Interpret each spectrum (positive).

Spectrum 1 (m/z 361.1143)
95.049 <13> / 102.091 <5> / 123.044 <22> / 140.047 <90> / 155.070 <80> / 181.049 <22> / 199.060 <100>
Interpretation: Ion C15H21O10+, likely [M+H]+ of C15H20O10; structure open. Class: Tannins. Retention time: 1.2 min.
Chance of each structure for C15H20O10 [M+H]+: Benzoic acid + 1O, 2MeO, O-Hex, COc1cc(C(=O)OC2OC(CO)C(O)C(O)C2O)cc(OC)c1O, p=29%; Glucosyringic acid, COc1cc(C(=O)O)cc(OC)c1OC1OC(CO)C(O)C(O)C1O, p=13%; not listed, p=58%
Peak assignments: m/z 199.060 C9H11O5+; m/z 181.049 C9H9O4+; m/z 155.070 C8H11O3+; m/z 140.047 C7H8O3+•; m/z 123.044 C7H7O2+; m/z 95.049 C6H7O+

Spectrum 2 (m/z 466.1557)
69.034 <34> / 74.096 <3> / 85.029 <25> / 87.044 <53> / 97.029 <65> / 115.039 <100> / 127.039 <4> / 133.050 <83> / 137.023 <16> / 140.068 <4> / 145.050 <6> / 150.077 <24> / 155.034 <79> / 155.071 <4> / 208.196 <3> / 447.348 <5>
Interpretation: Ion formula C18H28NO13+; adduct and structure open. Retention time: 1.2 min.
Peak assignments: m/z 155.034 C7H7O4+; m/z 150.077 C5H12NO4+; m/z 145.050 C6H9O4+; m/z 137.023 C7H5O3+; m/z 133.050 C5H9O4+; m/z 127.039 C6H7O3+; m/z 115.039 C5H7O3+; m/z 97.029 C5H5O2+; m/z 87.044 C4H7O2+; m/z 85.029 C4H5O2+; m/z 69.034 C4H5O+

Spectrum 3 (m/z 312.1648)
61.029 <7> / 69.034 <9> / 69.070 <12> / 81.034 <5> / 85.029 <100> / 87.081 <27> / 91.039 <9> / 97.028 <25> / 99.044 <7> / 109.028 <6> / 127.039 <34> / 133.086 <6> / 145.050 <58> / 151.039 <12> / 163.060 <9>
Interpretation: Ion C12H26NO8+, likely [M+NH4]+ of C12H22O8; structure open. Retention time: 1.5 min.
Peak assignments: m/z 163.060 C6H11O5+; m/z 151.039 C8H7O3+; m/z 145.050 C6H9O4+; m/z 127.039 C6H7O3+; m/z 109.028 C6H5O2+; m/z 99.044 C5H7O2+; m/z 97.028 C5H5O2+; m/z 91.039 C3H7O3+; m/z 87.081 C5H11O+; m/z 85.029 C4H5O2+; m/z 81.034 C5H5O+; m/z 69.070 C5H9+; m/z 69.034 C4H5O+; m/z 61.029 C2H5O2+

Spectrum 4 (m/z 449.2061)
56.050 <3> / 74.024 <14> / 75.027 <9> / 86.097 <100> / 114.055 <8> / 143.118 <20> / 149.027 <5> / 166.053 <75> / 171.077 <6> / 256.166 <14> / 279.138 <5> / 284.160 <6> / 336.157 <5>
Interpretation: Ion C18H33N4O7S+, likely [M+H]+ of C18H32N4O7S; structure open. Class: Polypeptides. Retention time: 1.6 min.
Chance of each structure for C18H32N4O7S [M+H]+: CC(=O)NC(C)C(=O)NCC(=O)NC(CC(C)C)C(=O)NC(CCS(C)=O)C(=O)O (in silico), p=6%; CCC(C)C(NC(=O)CNC(=O)C(C)NC(C)=O)C(=O)NC(CCS(C)=O)C(=O)O (in silico), p=4%; not listed, p=90%
Peak assignments: m/z 336.157 C16H22N3O5+; m/z 284.160 C13H22N3O4+; m/z 279.138 C11H23N2O4S+; m/z 256.166 C12H22N3O3+; m/z 171.077 C7H11N2O3+; m/z 166.053 C5H12NO3S+; m/z 149.027 C5H9O3S+; m/z 143.118 C7H15N2O+; m/z 114.055 C5H8NO2+; m/z 86.097 C5H12N+; m/z 75.027 C3H7S+; m/z 74.024 C2H4NO2+

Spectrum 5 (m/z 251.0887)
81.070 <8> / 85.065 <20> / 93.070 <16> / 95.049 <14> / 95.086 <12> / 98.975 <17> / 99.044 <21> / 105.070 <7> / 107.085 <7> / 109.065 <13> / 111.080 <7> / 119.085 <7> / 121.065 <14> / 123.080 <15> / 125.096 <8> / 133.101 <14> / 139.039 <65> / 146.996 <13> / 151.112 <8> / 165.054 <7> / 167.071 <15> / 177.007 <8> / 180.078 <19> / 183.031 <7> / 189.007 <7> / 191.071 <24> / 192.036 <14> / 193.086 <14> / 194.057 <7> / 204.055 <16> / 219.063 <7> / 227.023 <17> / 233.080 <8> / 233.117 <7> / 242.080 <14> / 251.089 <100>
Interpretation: Ion formula C11H16NaO5+; adduct and structure open. This ion alone may not settle the call. Retention time: 1.6 min.
Peak assignments: m/z 251.089 C11H16NaO5+ (precursor); m/z 233.080 C11H14NaO4+ (H2O lost); m/z 219.063 C10H12NaO4+ (CH4O lost); m/z 193.086 C11H13O3+ (H3NaO2 lost); m/z 191.071 C11H11O3+ (H5NaO2 lost); m/z 180.078 C10H12O3+•; m/z 167.071 C9H11O3+ (C2H5NaO2 lost); m/z 165.054 C9H9O3+ (C2H7NaO2 lost); m/z 139.039 C7H7O3+; m/z 121.065 C8H9O+; m/z 119.085 C9H11+; m/z 111.080 C7H11O+; m/z 109.065 C7H9O+; m/z 107.085 C8H11+; m/z 105.070 C8H9+; m/z 99.044 C5H7O2+; m/z 95.086 C7H11+; m/z 95.049 C6H7O+; m/z 93.070 C7H9+; m/z 85.065 C5H9O+; m/z 81.070 C6H9+

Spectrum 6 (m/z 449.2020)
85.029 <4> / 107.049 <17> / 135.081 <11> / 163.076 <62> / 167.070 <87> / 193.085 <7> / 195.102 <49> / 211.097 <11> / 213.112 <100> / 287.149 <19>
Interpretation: Ion C20H33O11+, likely [M+H]+ of C20H32O11; structure open. Retention time: 2.1 min.
Chance of each structure for C20H32O11 [M+H]+: COc1cc(CCCO)cc(OC)c1OC(CO)COC1OC(CO)C(O)C(O)C1O (in silico), p=8%; COc1cc(OC(CO)COC2OC(CO)C(O)C(O)C2O)c(OC)cc1CCCO, p=4%; not listed, p=88%
Peak assignments: m/z 287.149 C14H23O6+; m/z 213.112 C11H17O4+; m/z 211.097 C11H15O4+; m/z 195.102 C11H15O3+; m/z 193.085 C11H13O3+; m/z 167.070 C9H11O3+; m/z 163.076 C10H11O2+; m/z 135.081 C9H11O+; m/z 107.049 C7H7O+

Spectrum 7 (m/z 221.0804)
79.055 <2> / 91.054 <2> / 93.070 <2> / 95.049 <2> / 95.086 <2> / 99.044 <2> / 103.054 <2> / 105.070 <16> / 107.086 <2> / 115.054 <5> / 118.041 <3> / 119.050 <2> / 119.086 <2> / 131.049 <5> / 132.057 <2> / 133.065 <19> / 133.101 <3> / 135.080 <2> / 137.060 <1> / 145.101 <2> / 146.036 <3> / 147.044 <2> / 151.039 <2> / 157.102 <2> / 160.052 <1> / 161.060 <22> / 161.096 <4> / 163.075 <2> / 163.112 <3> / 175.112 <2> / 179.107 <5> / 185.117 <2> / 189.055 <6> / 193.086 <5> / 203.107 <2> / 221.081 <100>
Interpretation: Ion formula C12H13O4+; adduct and structure open. Retention time: 2.2 min.
Peak assignments: m/z 221.081 C12H13O4+ (precursor); m/z 193.086 C11H13O3+ (CO lost); m/z 189.055 C11H9O3+ (CH4O lost); m/z 163.075 C10H11O2+ (C2H2O2 lost); m/z 161.060 C10H9O2+ (C2H4O2 lost); m/z 151.039 C8H7O3+ (C4H6O lost); m/z 147.044 C9H7O2+ (C3H6O2 lost); m/z 146.036 C9H6O2+•; m/z 137.060 C8H9O2+ (C4H4O2 lost); m/z 135.080 C9H11O+ (C3H2O3 lost); m/z 133.065 C9H9O+ (C3H4O3 lost); m/z 131.049 C9H7O+ (C3H6O3 lost); m/z 119.086 C9H11+; m/z 119.050 C8H7O+; m/z 118.041 C8H6O+•; m/z 115.054 C9H7+; m/z 107.086 C8H11+; m/z 105.070 C8H9+; m/z 103.054 C8H7+; m/z 99.044 C5H7O2+; m/z 95.049 C6H7O+; m/z 93.070 C7H9+; m/z 91.054 C7H7+; m/z 79.055 C6H7+

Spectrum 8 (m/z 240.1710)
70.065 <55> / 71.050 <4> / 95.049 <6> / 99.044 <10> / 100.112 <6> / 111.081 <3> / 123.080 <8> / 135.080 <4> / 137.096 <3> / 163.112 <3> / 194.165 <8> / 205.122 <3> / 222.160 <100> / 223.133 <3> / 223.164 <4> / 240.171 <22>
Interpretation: Ion C12H22N3O2+, likely [M+H]+ of C12H21N3O2; structure open. Retention time: 2.3 min.
Peak assignments: m/z 240.171 C12H22N3O2+ (precursor); m/z 222.160 C12H20N3O+ (H2O lost); m/z 194.165 C11H20N3+ (CH2O2 lost); m/z 100.112 C6H14N+; m/z 99.044 C5H7O2+; m/z 95.049 C6H7O+; m/z 71.050 C4H7O+; m/z 70.065 C4H8N+

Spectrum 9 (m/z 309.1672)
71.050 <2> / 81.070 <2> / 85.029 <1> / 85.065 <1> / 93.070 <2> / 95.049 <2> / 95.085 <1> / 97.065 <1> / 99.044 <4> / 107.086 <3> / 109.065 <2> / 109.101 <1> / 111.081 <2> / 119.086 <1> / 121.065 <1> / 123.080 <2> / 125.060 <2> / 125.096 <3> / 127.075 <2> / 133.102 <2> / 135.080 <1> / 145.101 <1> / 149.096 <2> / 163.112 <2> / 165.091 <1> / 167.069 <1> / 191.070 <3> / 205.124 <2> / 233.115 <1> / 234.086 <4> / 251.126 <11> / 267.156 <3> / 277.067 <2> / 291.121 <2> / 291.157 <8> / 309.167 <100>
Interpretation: Ion C15H26NaO5+, likely [M+Na]+ of C15H26O5; structure open. Retention time: 2.3 min.
Peak assignments: m/z 309.167 C15H26NaO5+ (precursor); m/z 291.157 C15H24NaO4+ (H2O lost); m/z 267.156 C13H24NaO4+ (C2H2O lost); m/z 251.126 C12H20NaO4+ (C3H6O lost); m/z 233.115 C12H18NaO3+ (C3H8O2 lost); m/z 167.069 C7H12NaO3+; m/z 165.091 C10H13O2+; m/z 163.112 C11H15O+; m/z 149.096 C10H13O+; m/z 145.101 C11H13+; m/z 135.080 C9H11O+; m/z 127.075 C7H11O2+; m/z 125.060 C7H9O2+; m/z 121.065 C8H9O+; m/z 119.086 C9H11+; m/z 111.081 C7H11O+; m/z 109.101 C8H13+; m/z 109.065 C7H9O+; m/z 107.086 C8H11+; m/z 99.044 C5H7O2+; m/z 97.065 C6H9O+; m/z 95.085 C7H11+; m/z 95.049 C6H7O+; m/z 93.070 C7H9+; m/z 85.065 C5H9O+; m/z 85.029 C4H5O2+; m/z 81.070 C6H9+; m/z 71.050 C4H7O+

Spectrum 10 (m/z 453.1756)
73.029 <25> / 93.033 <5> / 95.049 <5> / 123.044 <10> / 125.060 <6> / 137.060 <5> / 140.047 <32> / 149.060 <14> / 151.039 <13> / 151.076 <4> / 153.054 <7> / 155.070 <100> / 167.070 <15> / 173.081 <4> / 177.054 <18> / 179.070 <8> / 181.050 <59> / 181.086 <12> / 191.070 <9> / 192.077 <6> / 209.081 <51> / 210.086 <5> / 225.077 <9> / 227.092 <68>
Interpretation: Ion formula C22H29O10+; adduct and structure open. Class: Organooxygen compounds. Retention time: 2.4 min.
Peak assignments: m/z 227.092 C11H15O5+; m/z 225.077 C11H13O5+; m/z 209.081 C11H13O4+; m/z 191.070 C11H11O3+; m/z 181.086 C10H13O3+; m/z 181.050 C9H9O4+; m/z 179.070 C10H11O3+; m/z 177.054 C10H9O3+; m/z 173.081 C8H13O4+; m/z 167.070 C9H11O3+; m/z 155.070 C8H11O3+; m/z 153.054 C8H9O3+; m/z 151.039 C8H7O3+; m/z 149.060 C9H9O2+; m/z 140.047 C7H8O3+•; m/z 137.060 C8H9O2+; m/z 125.060 C7H9O2+; m/z 123.044 C7H7O2+; m/z 95.049 C6H7O+; m/z 93.033 C6H5O+; m/z 73.029 C3H5O2+

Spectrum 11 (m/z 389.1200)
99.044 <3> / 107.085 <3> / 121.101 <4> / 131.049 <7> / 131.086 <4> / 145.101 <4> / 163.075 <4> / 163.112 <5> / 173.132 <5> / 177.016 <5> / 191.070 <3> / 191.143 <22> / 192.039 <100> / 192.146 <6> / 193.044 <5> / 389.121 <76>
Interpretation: Ion C18H22NaO8+, likely [M+Na]+ of C18H22O8; structure open. Retention time: 2.5 min.
Peak assignments: m/z 389.121 C18H22NaO8+ (precursor); m/z 192.039 C8H9NaO4+•; m/z 191.143 C13H19O+; m/z 177.016 C7H6NaO4+; m/z 173.132 C13H17+; m/z 163.112 C11H15O+; m/z 131.086 C10H11+; m/z 131.049 C9H7O+

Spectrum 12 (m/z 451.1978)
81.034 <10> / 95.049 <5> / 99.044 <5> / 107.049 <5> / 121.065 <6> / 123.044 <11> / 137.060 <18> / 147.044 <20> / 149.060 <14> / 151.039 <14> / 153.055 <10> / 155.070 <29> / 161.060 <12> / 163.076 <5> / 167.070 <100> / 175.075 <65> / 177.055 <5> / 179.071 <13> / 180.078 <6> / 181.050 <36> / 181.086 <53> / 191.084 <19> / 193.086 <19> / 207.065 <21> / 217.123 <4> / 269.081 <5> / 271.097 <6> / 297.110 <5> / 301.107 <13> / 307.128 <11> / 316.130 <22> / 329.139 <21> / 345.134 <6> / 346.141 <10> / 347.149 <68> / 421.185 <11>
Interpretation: Ion C23H31O9+, likely [M+H]+ of C23H30O9; structure open. Retention time: 2.5 min.
Peak assignments: m/z 421.185 C22H29O8+ (CH2O lost); m/z 347.149 C19H23O6+; m/z 345.134 C19H21O6+; m/z 329.139 C19H21O5+; m/z 316.130 C18H20O5+•; m/z 301.107 C17H17O5+; m/z 271.097 C16H15O4+; m/z 217.123 C14H17O2+; m/z 207.065 C11H11O4+; m/z 193.086 C11H13O3+; m/z 181.086 C10H13O3+; m/z 181.050 C9H9O4+; m/z 179.071 C10H11O3+; m/z 177.055 C10H9O3+; m/z 175.075 C11H11O2+; m/z 167.070 C9H11O3+; m/z 163.076 C10H11O2+; m/z 161.060 C10H9O2+; m/z 155.070 C8H11O3+; m/z 153.055 C8H9O3+; m/z 151.039 C8H7O3+; m/z 149.060 C9H9O2+; m/z 147.044 C9H7O2+; m/z 137.060 C8H9O2+; m/z 123.044 C7H7O2+; m/z 121.065 C8H9O+; m/z 107.049 C7H7O+; m/z 99.044 C5H7O2+; m/z 95.049 C6H7O+; m/z 81.034 C5H5O+

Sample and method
Sample origin: Homo sapiens
Instrument: Q Exactive
Study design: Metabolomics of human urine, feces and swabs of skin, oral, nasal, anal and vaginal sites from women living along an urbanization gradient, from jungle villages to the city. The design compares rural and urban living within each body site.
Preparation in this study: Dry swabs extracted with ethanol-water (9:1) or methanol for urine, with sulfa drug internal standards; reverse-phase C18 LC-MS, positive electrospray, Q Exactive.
Sample: method: C18 positive ESI, Q Exactive; clinical group: healthy; extract: ethanol-water (9:1); material: oral cavity
Study: Amerindians UrbanizationGradient
Accession: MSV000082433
